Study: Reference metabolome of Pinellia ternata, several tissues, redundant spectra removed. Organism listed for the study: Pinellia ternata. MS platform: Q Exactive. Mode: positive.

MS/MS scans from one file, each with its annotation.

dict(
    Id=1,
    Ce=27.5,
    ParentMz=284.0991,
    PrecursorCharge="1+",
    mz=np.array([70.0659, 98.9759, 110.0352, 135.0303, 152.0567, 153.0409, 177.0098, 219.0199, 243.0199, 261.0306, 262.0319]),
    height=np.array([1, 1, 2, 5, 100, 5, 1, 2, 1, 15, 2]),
    annotation=["", "", "", "C5H3N4O+", "C5H6N5O+", "C5H5N4O2+", "", "", "", "", ""]
)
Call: Likely formula C10H13N5O5 ([M+H]+, ion C10H14N5O5+).
Structure candidates for C10H13N5O5 [M+H]+, most likely first: 43% Guanosine, Nc1nc2c(ncn2C2OC(CO)C(O)C2O)c(=O)[nH]1 | 57% not listed

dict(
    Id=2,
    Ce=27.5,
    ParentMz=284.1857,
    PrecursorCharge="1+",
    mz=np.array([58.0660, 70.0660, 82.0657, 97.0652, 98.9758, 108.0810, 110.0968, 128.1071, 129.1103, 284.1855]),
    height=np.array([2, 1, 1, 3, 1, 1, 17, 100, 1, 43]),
    annotation=["", "", "", "", "", "", "C7H12N+", "C7H14NO+", "", "C15H26NO4+ precursor"]
)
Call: Tentative composition C15H26NO4+.

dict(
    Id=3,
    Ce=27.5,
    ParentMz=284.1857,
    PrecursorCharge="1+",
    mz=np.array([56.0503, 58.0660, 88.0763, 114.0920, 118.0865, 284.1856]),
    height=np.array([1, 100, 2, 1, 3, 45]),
    annotation=["", "C3H8N+", "", "", "", "C15H26NO4+ precursor"]
)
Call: Composition C15H26NO4+; not identified further.

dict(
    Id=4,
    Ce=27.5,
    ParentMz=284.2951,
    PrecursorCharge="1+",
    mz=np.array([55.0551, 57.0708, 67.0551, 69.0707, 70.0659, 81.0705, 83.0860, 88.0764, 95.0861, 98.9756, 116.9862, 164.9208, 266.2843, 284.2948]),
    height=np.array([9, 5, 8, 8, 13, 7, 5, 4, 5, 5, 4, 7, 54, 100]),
    annotation=["C4H7+", "C4H9+", "C5H7+", "C5H9+", "C4H8N+", "C6H9+", "C6H11+", "C4H10NO+", "C7H11+", "", "", "", "C18H36N+ (loss of H2O)", "C18H38NO+ precursor"]
)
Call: Likely formula C18H37NO ([M+H]+, ion C18H38NO+).

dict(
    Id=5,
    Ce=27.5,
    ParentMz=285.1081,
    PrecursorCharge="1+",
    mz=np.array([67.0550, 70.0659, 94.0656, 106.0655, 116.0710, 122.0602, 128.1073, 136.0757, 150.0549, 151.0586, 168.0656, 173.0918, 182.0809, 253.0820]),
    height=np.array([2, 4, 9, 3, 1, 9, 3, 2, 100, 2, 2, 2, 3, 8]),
    annotation=["", "C4H8N+", "C6H8N+", "", "", "C7H8NO+", "", "", "C8H8NO2+", "", "", "", "", "C11H13N2O5+ (loss of CH4O)"]
)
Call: Composition C12H17N2O6+; not identified further.

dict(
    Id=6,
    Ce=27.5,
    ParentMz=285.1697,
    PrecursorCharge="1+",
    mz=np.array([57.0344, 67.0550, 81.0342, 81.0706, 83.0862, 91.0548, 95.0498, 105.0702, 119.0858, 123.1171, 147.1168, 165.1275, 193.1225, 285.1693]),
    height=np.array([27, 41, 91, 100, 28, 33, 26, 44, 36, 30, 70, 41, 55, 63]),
    annotation=["C3H5O+", "C5H7+", "C5H5O+", "C6H9+", "C6H11+", "C7H7+", "C6H7O+", "C8H9+", "C9H11+", "C9H15+", "C11H15+", "C11H17O+", "C12H17O2+ (loss of C3H8O3)", "C15H25O5+ precursor"]
)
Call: Composition C15H25O5+; not identified further.

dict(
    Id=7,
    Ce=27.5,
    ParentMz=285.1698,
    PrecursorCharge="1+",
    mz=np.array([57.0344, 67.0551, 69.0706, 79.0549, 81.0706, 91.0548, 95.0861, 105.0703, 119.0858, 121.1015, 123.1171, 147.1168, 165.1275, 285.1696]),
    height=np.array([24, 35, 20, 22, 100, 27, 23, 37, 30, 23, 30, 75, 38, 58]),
    annotation=["C3H5O+", "C5H7+", "C5H9+", "C6H7+", "C6H9+", "C7H7+", "C7H11+", "C8H9+", "C9H11+", "C9H13+", "C9H15+", "C11H15+", "C11H17O+", "C15H25O5+ precursor"]
)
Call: Composition C15H25O5+; not identified further.

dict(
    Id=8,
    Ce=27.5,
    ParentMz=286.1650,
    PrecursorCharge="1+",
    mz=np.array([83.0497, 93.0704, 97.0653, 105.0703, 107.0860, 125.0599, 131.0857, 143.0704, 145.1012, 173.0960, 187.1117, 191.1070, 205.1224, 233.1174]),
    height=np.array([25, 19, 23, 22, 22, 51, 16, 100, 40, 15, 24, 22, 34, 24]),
    annotation=["C5H7O+", "C7H9+", "C6H9O+", "C8H9+", "C8H11+", "C7H9O2+", "C10H11+", "C7H11O3+", "C11H13+", "C12H13O+", "C13H15O+ (loss of CH9NO4)", "C12H15O2+ (loss of C2H9NO3)", "C13H17O2+ (loss of CH7NO3)", "C14H17O3+ (loss of 2 H2O + NH3)"]
)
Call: Composition C14H24NO5+; not identified further.

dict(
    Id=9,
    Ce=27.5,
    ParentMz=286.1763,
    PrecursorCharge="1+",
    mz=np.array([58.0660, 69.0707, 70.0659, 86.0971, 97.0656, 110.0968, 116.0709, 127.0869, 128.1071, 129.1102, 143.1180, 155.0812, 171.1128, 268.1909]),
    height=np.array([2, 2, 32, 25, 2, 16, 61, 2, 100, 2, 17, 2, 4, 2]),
    annotation=["", "", "C4H8N+", "C5H12N+", "", "C7H12N+", "C5H10NO2+", "", "C7H14NO+", "", "C7H15N2O+", "", "C8H15N2O2+", ""]
)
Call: Likely formula C13H23N3O4 ([M+H]+, ion C13H24N3O4+).

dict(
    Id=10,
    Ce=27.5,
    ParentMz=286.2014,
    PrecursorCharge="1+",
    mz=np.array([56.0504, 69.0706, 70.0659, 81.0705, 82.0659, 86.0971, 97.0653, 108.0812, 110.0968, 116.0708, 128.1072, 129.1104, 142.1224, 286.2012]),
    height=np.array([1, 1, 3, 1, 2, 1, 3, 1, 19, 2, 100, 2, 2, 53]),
    annotation=["", "", "", "", "", "", "", "", "C7H12N+", "", "C7H14NO+", "", "", "C15H28NO4+ precursor"]
)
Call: Composition C15H28NO4+; not identified further.

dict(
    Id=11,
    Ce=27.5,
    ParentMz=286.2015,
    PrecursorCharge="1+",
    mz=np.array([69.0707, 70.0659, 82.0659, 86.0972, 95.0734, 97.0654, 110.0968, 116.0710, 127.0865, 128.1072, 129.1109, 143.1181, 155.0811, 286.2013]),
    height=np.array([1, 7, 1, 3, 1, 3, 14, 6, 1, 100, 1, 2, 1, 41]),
    annotation=["", "C4H8N+", "", "", "", "", "C7H12N+", "C5H10NO2+", "", "C7H14NO+", "", "", "", "C15H28NO4+ precursor"]
)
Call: Composition C15H28NO4+; not identified further.

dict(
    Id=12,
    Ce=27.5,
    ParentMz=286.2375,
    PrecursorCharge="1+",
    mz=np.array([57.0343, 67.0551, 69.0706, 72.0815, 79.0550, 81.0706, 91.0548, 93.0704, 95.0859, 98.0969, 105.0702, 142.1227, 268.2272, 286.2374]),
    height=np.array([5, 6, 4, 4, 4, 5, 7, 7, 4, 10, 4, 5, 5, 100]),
    annotation=["C3H5O+", "C5H7+", "C5H9+", "C4H10N+", "C6H7+", "C6H9+", "C7H7+", "C7H9+", "C7H11+", "C6H12N+", "C8H9+", "C8H16NO+", "C16H30NO2+ (loss of H2O)", "C16H32NO3+ precursor"]
)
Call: Composition C16H32NO3+; not identified further.

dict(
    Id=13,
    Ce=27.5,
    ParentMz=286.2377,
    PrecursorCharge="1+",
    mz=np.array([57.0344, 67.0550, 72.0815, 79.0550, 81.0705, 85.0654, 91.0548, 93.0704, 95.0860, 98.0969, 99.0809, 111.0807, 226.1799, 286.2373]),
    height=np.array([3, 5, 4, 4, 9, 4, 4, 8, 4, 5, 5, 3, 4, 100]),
    annotation=["C3H5O+", "C5H7+", "C4H10N+", "C6H7+", "C6H9+", "C5H9O+", "C7H7+", "C7H9+", "C7H11+", "C6H12N+", "C6H11O+", "C7H11O+", "C13H24NO2+ (loss of C3H8O)", "C16H32NO3+ precursor"]
)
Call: Composition C16H32NO3+; not identified further.

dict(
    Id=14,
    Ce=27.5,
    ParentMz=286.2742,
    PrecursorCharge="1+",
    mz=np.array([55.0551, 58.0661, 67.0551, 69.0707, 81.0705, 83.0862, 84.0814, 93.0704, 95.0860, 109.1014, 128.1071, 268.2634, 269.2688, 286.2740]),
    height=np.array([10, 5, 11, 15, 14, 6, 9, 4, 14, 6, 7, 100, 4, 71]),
    annotation=["C4H7+", "C3H8N+", "C5H7+", "C5H9+", "C6H9+", "C6H11+", "C5H10N+", "", "C7H11+", "C8H13+", "C7H14NO+", "C17H34NO+ (loss of H2O)", "", "C17H36NO2+ precursor"]
)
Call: Likely formula C17H35NO2 ([M+H]+, ion C17H36NO2+).

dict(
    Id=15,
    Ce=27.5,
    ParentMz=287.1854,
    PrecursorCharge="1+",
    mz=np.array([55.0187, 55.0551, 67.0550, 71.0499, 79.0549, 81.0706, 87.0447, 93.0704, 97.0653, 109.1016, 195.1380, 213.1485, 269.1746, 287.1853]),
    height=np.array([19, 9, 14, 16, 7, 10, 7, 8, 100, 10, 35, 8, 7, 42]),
    annotation=["C3H3O+", "C4H7+", "C5H7+", "C4H7O+", "C6H7+", "C6H9+", "C4H7O2+", "C7H9+", "C6H9O+", "C8H13+", "C12H19O2+ (loss of C3H8O3)", "C12H21O3+ (loss of C3H6O2)", "C15H25O4+ (loss of H2O)", "C15H27O5+ precursor"]
)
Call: Composition C15H27O5+; not identified further.

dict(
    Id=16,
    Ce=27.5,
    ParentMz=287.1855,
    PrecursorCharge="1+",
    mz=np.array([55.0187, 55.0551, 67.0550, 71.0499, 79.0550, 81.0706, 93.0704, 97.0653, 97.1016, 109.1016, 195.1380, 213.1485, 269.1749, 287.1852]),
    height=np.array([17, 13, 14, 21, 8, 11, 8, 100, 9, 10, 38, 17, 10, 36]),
    annotation=["C3H3O+", "C4H7+", "C5H7+", "C4H7O+", "C6H7+", "C6H9+", "C7H9+", "C6H9O+", "C7H13+", "C8H13+", "C12H19O2+ (loss of C3H8O3)", "C12H21O3+ (loss of C3H6O2)", "C15H25O4+ (loss of H2O)", "C15H27O5+ precursor"]
)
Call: Composition C15H27O5+; not identified further.

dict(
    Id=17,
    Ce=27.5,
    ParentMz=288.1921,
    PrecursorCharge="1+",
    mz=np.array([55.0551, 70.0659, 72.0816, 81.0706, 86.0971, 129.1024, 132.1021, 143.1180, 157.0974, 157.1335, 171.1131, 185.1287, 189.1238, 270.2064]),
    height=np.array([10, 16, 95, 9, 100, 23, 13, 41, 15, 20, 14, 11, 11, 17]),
    annotation=["C4H7+", "C4H8N+", "C4H10N+", "C6H9+", "C5H12N+", "C6H13N2O+", "C6H14NO2+", "C7H15N2O+", "C7H13N2O2+", "C8H17N2O+", "C8H15N2O2+", "C9H17N2O2+", "C8H17N2O3+ (loss of C5H9NO)", ""]
)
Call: Likely formula C13H25N3O4 ([M+H]+, ion C13H26N3O4+).
Structure candidates for C13H25N3O4 [M+H]+, most likely first: 36% Val-Gly-Ile, CCC(C)C(NC(=O)CNC(=O)C(N)C(C)C)C(=O)O | 9% Val-Gly-Leu, CC(C)CC(NC(=O)CNC(=O)C(N)C(C)C)C(=O)O | 55% not listed

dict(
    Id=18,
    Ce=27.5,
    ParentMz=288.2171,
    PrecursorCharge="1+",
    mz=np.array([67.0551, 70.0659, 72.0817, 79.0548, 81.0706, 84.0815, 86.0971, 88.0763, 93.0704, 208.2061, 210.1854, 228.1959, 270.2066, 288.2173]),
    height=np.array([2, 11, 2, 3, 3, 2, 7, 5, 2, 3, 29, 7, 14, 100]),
    annotation=["C5H7+", "C4H8N+", "C4H10N+", "C6H7+", "C6H9+", "C5H10N+", "C5H12N+", "C4H10NO+", "C7H9+", "C14H26N+ (loss of CH4O4)", "C13H24NO+ (loss of C2H6O3)", "C13H26NO2+ (loss of C2H4O2)", "C15H28NO3+ (loss of H2O)", "C15H30NO4+ precursor"]
)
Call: Composition C15H30NO4+; not identified further.

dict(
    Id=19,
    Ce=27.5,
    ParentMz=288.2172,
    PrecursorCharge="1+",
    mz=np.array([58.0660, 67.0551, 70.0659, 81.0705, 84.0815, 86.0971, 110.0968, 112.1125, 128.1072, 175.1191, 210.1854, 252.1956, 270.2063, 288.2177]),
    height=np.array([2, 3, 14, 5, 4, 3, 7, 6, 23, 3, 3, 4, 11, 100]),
    annotation=["C3H8N+", "C5H7+", "C4H8N+", "C6H9+", "C5H10N+", "C5H12N+", "C7H12N+", "C7H14N+", "C7H14NO+", "", "C13H24NO+ (loss of C2H6O3)", "C15H26NO2+ (loss of 2 H2O)", "C15H28NO3+ (loss of H2O)", "C15H30NO4+ precursor"]
)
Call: Composition C15H30NO4+; not identified further.

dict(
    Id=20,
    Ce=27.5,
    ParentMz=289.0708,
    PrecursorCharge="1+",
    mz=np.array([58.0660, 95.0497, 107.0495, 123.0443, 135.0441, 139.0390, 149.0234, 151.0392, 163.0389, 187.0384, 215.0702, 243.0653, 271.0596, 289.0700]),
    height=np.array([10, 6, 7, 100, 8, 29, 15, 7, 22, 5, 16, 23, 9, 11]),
    annotation=["", "C6H7O+", "C7H7O+", "C7H7O2+", "C8H7O2+", "C7H7O3+", "C8H5O3+", "C8H7O3+", "C9H7O3+", "C11H7O3+", "C13H11O3+ (loss of C2H2O3)", "C14H11O4+ (loss of CH2O2)", "C15H11O5+ (loss of H2O)", "C15H13O6+ precursor"]
)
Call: Likely formula C15H12O6 ([M+H]+, ion C15H13O6+).
Structure candidates for C15H12O6 [M+H]+, most likely first: 9% O=C1Cc2c(O)cc(O)cc2OC1c1ccc(O)c(O)c1 | 5% 4-(5,7-dihydroxy-2H-chromen-3-yl)benzene-1,2,3-triol, Oc1cc(O)c2c(c1)OCC(c1ccc(O)c(O)c1O)=C2 | 3% 2-(2,6-dihydroxyphenyl)-5,7-dihydroxy-4H-chromen-3-one, O=C1Cc2c(O)cc(O)cc2OC1c1c(O)cccc1O | 83% not listed
